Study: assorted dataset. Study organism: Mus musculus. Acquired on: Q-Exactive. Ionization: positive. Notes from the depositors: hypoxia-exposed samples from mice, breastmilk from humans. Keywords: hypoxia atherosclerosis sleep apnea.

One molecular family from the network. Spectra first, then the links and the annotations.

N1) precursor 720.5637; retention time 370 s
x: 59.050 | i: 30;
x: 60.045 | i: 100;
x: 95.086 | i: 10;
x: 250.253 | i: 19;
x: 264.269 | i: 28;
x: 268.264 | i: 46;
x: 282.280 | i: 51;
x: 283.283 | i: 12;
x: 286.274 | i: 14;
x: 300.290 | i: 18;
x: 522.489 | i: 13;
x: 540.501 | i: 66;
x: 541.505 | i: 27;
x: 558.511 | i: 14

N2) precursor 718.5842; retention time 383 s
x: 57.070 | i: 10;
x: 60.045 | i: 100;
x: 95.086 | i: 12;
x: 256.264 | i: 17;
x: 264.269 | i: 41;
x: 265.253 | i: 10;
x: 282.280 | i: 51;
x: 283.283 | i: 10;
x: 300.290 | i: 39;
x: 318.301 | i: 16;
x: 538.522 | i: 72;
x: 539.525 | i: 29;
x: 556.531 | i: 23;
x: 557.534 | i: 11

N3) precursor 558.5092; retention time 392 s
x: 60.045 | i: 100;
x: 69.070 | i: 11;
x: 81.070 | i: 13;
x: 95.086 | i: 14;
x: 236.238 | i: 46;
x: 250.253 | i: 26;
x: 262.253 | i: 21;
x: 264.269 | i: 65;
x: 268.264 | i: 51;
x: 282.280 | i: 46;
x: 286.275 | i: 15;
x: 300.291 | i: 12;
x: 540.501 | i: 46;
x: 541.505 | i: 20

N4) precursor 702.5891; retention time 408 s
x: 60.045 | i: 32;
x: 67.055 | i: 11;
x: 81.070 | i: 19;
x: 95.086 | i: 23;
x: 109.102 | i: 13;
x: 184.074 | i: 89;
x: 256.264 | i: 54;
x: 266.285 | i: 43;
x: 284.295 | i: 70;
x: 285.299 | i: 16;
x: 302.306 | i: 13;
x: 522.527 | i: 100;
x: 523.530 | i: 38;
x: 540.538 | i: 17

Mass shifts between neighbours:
N2 = N4 +O (15.995)
N1 = N2 +O -CH2 (1.979)
N1 = N3 +C6H10O5 (162.055)

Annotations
N2: Ion C40H80NO9+, likely [M+H]+ of C40H79NO9; structure open. Class: Fatty Acyls. (p = 0.98)
N4: Level 3: C40H79NO8 | [M+H]+ | HexCer 34:0;O2 or isomer. Sum composition; the individual chains are not resolved.
N1: Lipid HexCer 33:0;O4 (C39H77NO10, [M+H]+); chains and positions are not fixed.
N3: Main product ions: 268.264 C17H34NO+, 264.269 C18H34N+, 236.238 C16H30N+, 60.045 C2H6NO+. Ion C33H68NO5+, likely [M+H]+ of C33H67NO5; structure open. Class: Sphingolipids. (p = 0.99)
